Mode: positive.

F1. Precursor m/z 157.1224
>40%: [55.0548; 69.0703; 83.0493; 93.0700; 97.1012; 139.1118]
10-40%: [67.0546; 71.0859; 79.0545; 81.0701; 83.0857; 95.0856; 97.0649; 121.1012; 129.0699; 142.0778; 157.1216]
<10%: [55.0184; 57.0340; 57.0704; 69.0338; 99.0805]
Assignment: Likely formula C9H16O2 ([M+H]+, ion C9H17O2+). Likely class: Lactones. Retention 334 s.
Ranked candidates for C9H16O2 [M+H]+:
Hept-trans-2-en-1-yl acetate, CCCCC=CCOC(C)=O: 0.07
hex-2-en-1-yl propanoate, CCCC=CCOC(=O)CC: 0.06
Delta-nonalactone, CCCCC1CCCC(=O)O1: 0.04
Allyl hexanoate, C=CCOC(=O)CCCCC: 0.03
none of these: 0.80
Assigned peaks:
55.0184 C3H3O+
55.0548 C4H7+
57.0340 C3H5O+
57.0704 C4H9+
67.0546 C5H7+ loss of C4H10O2
69.0338 C4H5O+ loss of C5H12O
69.0703 C5H9+ loss of C4H8O2
71.0859 C5H11+ loss of C4H6O2
79.0545 C6H7+ loss of C3H10O2
81.0701 C6H9+ loss of C3H8O2
83.0493 C5H7O+ loss of C4H10O
83.0857 C6H11+ loss of C3H6O2
93.0700 C7H9+ loss of C2H8O2
95.0856 C7H11+ loss of C2H6O2
97.0649 C6H9O+ loss of C3H8O
97.1012 C7H13+ loss of C2H4O2
99.0805 C6H11O+ loss of C3H6O
139.1118 C9H15O+ loss of H2O
157.1216 precursor

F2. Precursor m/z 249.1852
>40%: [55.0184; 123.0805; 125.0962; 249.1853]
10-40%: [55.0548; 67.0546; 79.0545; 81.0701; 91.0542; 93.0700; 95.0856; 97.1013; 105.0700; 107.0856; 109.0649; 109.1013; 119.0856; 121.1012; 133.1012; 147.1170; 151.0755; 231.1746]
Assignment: Composition C16H25O2+; not identified further. Retention 342 s.
Assigned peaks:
55.0184 C3H3O+
55.0548 C4H7+
67.0546 C5H7+
79.0545 C6H7+
81.0701 C6H9+
91.0542 C7H7+
93.0700 C7H9+
95.0856 C7H11+
97.1013 C7H13+
105.0700 C8H9+
107.0856 C8H11+
109.0649 C7H9O+
109.1013 C8H13+
119.0856 C9H11+
123.0805 C8H11O+
125.0962 C8H13O+
151.0755 C9H11O2+ loss of C7H14
231.1746 C16H23O+ loss of H2O
249.1853 precursor

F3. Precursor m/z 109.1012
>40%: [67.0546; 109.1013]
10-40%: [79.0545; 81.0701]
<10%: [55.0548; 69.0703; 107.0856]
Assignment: Composition C8H13+; not identified further. May be an in-source fragment. Retention 357 s.
Assigned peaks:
55.0548 C4H7+ loss of C4H6
67.0546 C5H7+ loss of C3H6
79.0545 C6H7+ loss of C2H6
81.0701 C6H9+ loss of C2H4
109.1013 precursor

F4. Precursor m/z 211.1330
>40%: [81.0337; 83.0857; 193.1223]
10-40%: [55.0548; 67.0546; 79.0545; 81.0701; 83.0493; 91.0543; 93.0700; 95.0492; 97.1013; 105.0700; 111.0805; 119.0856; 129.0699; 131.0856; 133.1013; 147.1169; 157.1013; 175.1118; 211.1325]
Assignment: Composition C12H19O3+; not identified further. Retention 329 s.
Assigned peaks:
55.0548 C4H7+
67.0546 C5H7+
79.0545 C6H7+
81.0337 C5H5O+
81.0701 C6H9+
83.0493 C5H7O+
83.0857 C6H11+
91.0543 C7H7+
93.0700 C7H9+
95.0492 C6H7O+
97.1013 C7H13+
105.0700 C8H9+
111.0805 C7H11O+
119.0856 C9H11+ loss of C3H8O3
129.0699 C10H9+ loss of C2H10O3
157.1013 C12H13+ loss of 3 H2O
175.1118 C12H15O+ loss of 2 H2O
193.1223 C12H17O2+ loss of H2O
211.1325 precursor

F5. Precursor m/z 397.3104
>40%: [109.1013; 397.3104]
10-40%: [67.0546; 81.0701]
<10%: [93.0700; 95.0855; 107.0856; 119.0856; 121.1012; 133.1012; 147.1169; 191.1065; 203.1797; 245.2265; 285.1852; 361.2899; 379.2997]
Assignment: Composition C27H41O2+; not identified further. Likely class: Steroids and steroid derivatives. Retention 355 s.
Assigned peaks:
67.0546 C5H7+
81.0701 C6H9+
95.0855 C7H11+
107.0856 C8H11+
109.1013 C8H13+
119.0856 C9H11+
191.1065 C12H15O2+
203.1797 C15H23+
245.2265 C18H29+
285.1852 C19H25O2+
379.2997 C27H39O+ loss of H2O
397.3104 precursor

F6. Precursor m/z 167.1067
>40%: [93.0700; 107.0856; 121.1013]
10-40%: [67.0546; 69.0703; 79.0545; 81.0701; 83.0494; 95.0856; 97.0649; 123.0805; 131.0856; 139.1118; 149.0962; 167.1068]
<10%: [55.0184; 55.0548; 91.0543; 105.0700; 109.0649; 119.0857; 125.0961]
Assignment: Composition C10H15O2+; not identified further. Retention 340 s.
Assigned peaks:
55.0184 C3H3O+
55.0548 C4H7+
67.0546 C5H7+
69.0703 C5H9+ loss of C5H6O2
79.0545 C6H7+ loss of C4H8O2
81.0701 C6H9+ loss of C4H6O2
83.0494 C5H7O+ loss of C5H8O
91.0543 C7H7+ loss of C3H8O2
93.0700 C7H9+ loss of C3H6O2
95.0856 C7H11+ loss of C3H4O2
97.0649 C6H9O+ loss of C4H6O
105.0700 C8H9+ loss of C2H6O2
107.0856 C8H11+ loss of C2H4O2
109.0649 C7H9O+ loss of C3H6O
119.0857 C9H11+ loss of CH4O2
123.0805 C8H11O+ loss of C2H4O
125.0961 C8H13O+ loss of C2H2O
139.1118 C9H15O+ loss of CO
149.0962 C10H13O+ loss of H2O
167.1068 precursor

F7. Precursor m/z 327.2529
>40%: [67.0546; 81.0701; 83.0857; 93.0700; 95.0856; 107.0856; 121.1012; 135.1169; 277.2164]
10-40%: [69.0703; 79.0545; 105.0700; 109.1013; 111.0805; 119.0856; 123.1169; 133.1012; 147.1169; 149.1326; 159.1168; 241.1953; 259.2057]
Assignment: Composition C19H35O4+; not identified further. Retention 355 s.
Assigned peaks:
67.0546 C5H7+
69.0703 C5H9+
79.0545 C6H7+
81.0701 C6H9+
83.0857 C6H11+
93.0700 C7H9+
95.0856 C7H11+
105.0700 C8H9+
107.0856 C8H11+
109.1013 C8H13+
111.0805 C7H11O+
119.0856 C9H11+
123.1169 C9H15+
149.1326 C11H17+
241.1953 C18H25+ loss of CH10O4
259.2057 C18H27O+ loss of CH8O3
277.2164 C18H29O2+ loss of CH6O2

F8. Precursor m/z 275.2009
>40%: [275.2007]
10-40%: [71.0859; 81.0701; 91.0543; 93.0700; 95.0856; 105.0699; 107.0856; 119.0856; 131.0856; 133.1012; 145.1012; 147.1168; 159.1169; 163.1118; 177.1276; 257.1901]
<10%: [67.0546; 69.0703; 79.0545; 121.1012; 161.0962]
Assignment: Composition C18H27O2+; not identified further. Retention 332 s.
Assigned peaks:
67.0546 C5H7+
69.0703 C5H9+
71.0859 C5H11+
79.0545 C6H7+
81.0701 C6H9+
91.0543 C7H7+
93.0700 C7H9+
95.0856 C7H11+
105.0699 C8H9+
107.0856 C8H11+
119.0856 C9H11+
161.0962 C11H13O+
163.1118 C11H15O+
177.1276 C12H17O+ loss of C6H10O
257.1901 C18H25O+ loss of H2O
275.2007 precursor

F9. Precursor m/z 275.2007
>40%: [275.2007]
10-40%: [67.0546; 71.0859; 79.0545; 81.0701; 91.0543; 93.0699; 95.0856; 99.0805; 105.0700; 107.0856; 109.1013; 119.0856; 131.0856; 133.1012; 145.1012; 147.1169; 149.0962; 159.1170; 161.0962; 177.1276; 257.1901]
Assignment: Composition C18H27O2+; not identified further. Likely class: Fatty Acyls. Retention 362 s.
Assigned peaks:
67.0546 C5H7+
71.0859 C5H11+
79.0545 C6H7+
81.0701 C6H9+
91.0543 C7H7+
93.0699 C7H9+
95.0856 C7H11+
99.0805 C6H11O+
105.0700 C8H9+
107.0856 C8H11+
109.1013 C8H13+
119.0856 C9H11+
149.0962 C10H13O+
161.0962 C11H13O+
177.1276 C12H17O+ loss of C6H10O
257.1901 C18H25O+ loss of H2O
275.2007 precursor

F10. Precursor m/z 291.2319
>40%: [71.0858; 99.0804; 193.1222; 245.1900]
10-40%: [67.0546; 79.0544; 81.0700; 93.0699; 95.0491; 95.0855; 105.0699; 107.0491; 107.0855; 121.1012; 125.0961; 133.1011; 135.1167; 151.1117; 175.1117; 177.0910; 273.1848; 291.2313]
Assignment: Composition C19H31O2+; not identified further. Retention 353 s.
Assigned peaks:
67.0546 C5H7+
71.0858 C5H11+
79.0544 C6H7+
81.0700 C6H9+
93.0699 C7H9+
95.0491 C6H7O+
95.0855 C7H11+
99.0804 C6H11O+
105.0699 C8H9+
107.0491 C7H7O+
107.0855 C8H11+
125.0961 C8H13O+
151.1117 C10H15O+
175.1117 C12H15O+
177.0910 C11H13O2+
193.1222 C12H17O2+ loss of C7H14
245.1900 C17H25O+ loss of C2H6O
291.2313 precursor

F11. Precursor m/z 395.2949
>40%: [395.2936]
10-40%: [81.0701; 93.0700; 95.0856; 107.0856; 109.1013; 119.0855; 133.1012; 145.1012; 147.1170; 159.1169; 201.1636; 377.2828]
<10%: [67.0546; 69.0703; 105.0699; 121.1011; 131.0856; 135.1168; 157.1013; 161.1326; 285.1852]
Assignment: Composition C27H39O2+; not identified further. Retention 333 s.
Assigned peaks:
67.0546 C5H7+
69.0703 C5H9+
81.0701 C6H9+
93.0700 C7H9+
95.0856 C7H11+
105.0699 C8H9+
107.0856 C8H11+
109.1013 C8H13+
119.0855 C9H11+
157.1013 C12H13+
161.1326 C12H17+
201.1636 C15H21+
285.1852 C19H25O2+
377.2828 C27H37O+ loss of H2O
395.2936 precursor

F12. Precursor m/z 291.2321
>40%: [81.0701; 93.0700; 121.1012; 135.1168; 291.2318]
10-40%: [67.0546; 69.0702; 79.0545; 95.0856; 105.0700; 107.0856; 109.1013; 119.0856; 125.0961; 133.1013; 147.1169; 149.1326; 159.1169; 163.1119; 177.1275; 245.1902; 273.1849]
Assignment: Composition C19H31O2+; not identified further. Likely class: Fatty Acyls. Retention 330 s.
Assigned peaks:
67.0546 C5H7+
69.0702 C5H9+
79.0545 C6H7+
81.0701 C6H9+
93.0700 C7H9+
95.0856 C7H11+
105.0700 C8H9+
107.0856 C8H11+
109.1013 C8H13+
119.0856 C9H11+
125.0961 C8H13O+
149.1326 C11H17+
163.1119 C11H15O+
177.1275 C12H17O+
245.1902 C17H25O+ loss of C2H6O
291.2318 precursor

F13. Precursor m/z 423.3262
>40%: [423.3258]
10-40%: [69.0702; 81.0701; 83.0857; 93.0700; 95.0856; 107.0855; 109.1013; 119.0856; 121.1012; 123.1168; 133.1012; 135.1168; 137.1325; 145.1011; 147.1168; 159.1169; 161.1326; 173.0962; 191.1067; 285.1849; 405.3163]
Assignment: Composition C29H43O2+; not identified further. Likely class: Prenol lipids. Retention 365 s.
Assigned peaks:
69.0702 C5H9+
81.0701 C6H9+
83.0857 C6H11+
93.0700 C7H9+
95.0856 C7H11+
107.0855 C8H11+
109.1013 C8H13+
119.0856 C9H11+
123.1168 C9H15+
137.1325 C10H17+
161.1326 C12H17+
173.0962 C12H13O+
191.1067 C12H15O2+
285.1849 C19H25O2+
405.3163 C29H41O+ loss of H2O
423.3258 precursor

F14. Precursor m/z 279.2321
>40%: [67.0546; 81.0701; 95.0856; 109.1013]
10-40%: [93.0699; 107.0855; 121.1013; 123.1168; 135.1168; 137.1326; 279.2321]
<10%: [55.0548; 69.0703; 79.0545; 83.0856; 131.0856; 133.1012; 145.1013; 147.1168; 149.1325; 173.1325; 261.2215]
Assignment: Composition C18H31O2+; not identified further. Likely class: Fatty Acyls. Retention 363 s.
Assigned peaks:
55.0548 C4H7+
67.0546 C5H7+
69.0703 C5H9+
79.0545 C6H7+
81.0701 C6H9+
83.0856 C6H11+
93.0699 C7H9+
95.0856 C7H11+
107.0855 C8H11+
109.1013 C8H13+
123.1168 C9H15+
137.1326 C10H17+
149.1325 C11H17+
261.2215 C18H29O+ loss of H2O
279.2321 precursor

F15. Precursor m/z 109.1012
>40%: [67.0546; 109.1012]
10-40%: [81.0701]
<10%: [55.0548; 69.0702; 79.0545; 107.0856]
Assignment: Composition C8H13+; not identified further. May be an in-source fragment. Retention 330 s.
Assigned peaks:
55.0548 C4H7+ loss of C4H6
67.0546 C5H7+ loss of C3H6
69.0702 C5H9+ loss of C3H4
79.0545 C6H7+ loss of C2H6
81.0701 C6H9+ loss of C2H4
109.1012 precursor

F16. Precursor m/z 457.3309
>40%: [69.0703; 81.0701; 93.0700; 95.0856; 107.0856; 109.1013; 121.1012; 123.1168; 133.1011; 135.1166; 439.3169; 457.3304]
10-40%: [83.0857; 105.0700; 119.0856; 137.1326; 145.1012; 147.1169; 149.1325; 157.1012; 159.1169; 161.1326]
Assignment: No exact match. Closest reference: Ergosterol peroxide, CC(C)C(C)C=CC(C)C1CCC2C1(C)CCC1C23C=CC2(CC(O)CCC12C)OO3 ([M+H]+ 429.3363), shifted by +27.9949 (+CO). Formula C29H44O4, [M+H]+. The link is tentative. Retention 349 s.
Assigned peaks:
69.0703 C5H9+
81.0701 C6H9+
83.0857 C6H11+
93.0700 C7H9+
95.0856 C7H11+
105.0700 C8H9+
107.0856 C8H11+
109.1013 C8H13+
119.0856 C9H11+
123.1168 C9H15+
137.1326 C10H17+
149.1325 C11H17+
157.1012 C12H13+
161.1326 C12H17+
457.3304 precursor

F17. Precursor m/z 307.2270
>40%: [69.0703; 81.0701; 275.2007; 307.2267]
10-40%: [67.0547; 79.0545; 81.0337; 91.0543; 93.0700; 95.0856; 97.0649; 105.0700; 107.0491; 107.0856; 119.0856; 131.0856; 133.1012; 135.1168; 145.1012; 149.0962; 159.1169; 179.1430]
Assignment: Composition C19H31O3+; not identified further. Retention 351 s.
Assigned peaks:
67.0547 C5H7+
69.0703 C5H9+
79.0545 C6H7+
81.0337 C5H5O+
81.0701 C6H9+
91.0543 C7H7+
93.0700 C7H9+
95.0856 C7H11+
97.0649 C6H9O+
105.0700 C8H9+
107.0491 C7H7O+
107.0856 C8H11+
119.0856 C9H11+
149.0962 C10H13O+
179.1430 C12H19O+
275.2007 C18H27O2+ loss of CH4O
307.2267 precursor

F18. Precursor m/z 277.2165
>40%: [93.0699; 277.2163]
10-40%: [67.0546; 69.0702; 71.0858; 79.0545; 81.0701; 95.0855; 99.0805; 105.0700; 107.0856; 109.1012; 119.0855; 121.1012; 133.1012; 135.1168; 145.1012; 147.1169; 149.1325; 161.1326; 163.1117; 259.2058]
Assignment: Composition C18H29O2+; not identified further. Retention 351 s.
Assigned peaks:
67.0546 C5H7+
69.0702 C5H9+
71.0858 C5H11+
79.0545 C6H7+
81.0701 C6H9+
93.0699 C7H9+
95.0855 C7H11+
99.0805 C6H11O+
105.0700 C8H9+
107.0856 C8H11+
109.1012 C8H13+
119.0855 C9H11+
149.1325 C11H17+
161.1326 C12H17+
163.1117 C11H15O+
259.2058 C18H27O+ loss of H2O
277.2163 precursor

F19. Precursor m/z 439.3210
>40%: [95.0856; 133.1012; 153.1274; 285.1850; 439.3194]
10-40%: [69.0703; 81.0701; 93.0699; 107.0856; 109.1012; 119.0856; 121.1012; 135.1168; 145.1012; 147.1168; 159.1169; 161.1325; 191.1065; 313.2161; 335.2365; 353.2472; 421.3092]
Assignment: Composition C29H43O3+; not identified further. Retention 356 s.
Assigned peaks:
69.0703 C5H9+
81.0701 C6H9+
93.0699 C7H9+
95.0856 C7H11+
107.0856 C8H11+
109.1012 C8H13+
119.0856 C9H11+
153.1274 C10H17O+
161.1325 C12H17+
191.1065 C12H15O2+
285.1850 C19H25O2+
313.2161 C21H29O2+
335.2365 C24H31O+
353.2472 C24H33O2+ loss of C5H10O
421.3092 C29H41O2+ loss of H2O
439.3194 precursor

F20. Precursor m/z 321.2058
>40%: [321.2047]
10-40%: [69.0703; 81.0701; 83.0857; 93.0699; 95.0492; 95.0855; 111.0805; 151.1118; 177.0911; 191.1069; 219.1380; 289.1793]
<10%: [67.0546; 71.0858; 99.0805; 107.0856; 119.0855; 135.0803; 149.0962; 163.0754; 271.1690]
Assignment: Likely formula C19H28O4 ([M+H]+, ion C19H29O4+). Retention 353 s.
Ranked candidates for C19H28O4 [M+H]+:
CCC1=C(C=CC(=O)CCCCCCCC(=O)OC)CCC1=O: 0.11
none of these: 0.89
Assigned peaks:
67.0546 C5H7+
69.0703 C5H9+
71.0858 C5H11+
81.0701 C6H9+
83.0857 C6H11+
93.0699 C7H9+
95.0492 C6H7O+
95.0855 C7H11+
99.0805 C6H11O+
107.0856 C8H11+
111.0805 C7H11O+
119.0855 C9H11+
135.0803 C9H11O+
149.0962 C10H13O+
151.1118 C10H15O+
163.0754 C10H11O2+
177.0911 C11H13O2+
191.1069 C12H15O2+
219.1380 C14H19O2+
271.1690 C18H23O2+ loss of CH6O2
289.1793 C18H25O3+ loss of CH4O
321.2047 precursor

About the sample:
Source given for the study: environmental samples
Mass spectrometer: Q Exactive
Preparation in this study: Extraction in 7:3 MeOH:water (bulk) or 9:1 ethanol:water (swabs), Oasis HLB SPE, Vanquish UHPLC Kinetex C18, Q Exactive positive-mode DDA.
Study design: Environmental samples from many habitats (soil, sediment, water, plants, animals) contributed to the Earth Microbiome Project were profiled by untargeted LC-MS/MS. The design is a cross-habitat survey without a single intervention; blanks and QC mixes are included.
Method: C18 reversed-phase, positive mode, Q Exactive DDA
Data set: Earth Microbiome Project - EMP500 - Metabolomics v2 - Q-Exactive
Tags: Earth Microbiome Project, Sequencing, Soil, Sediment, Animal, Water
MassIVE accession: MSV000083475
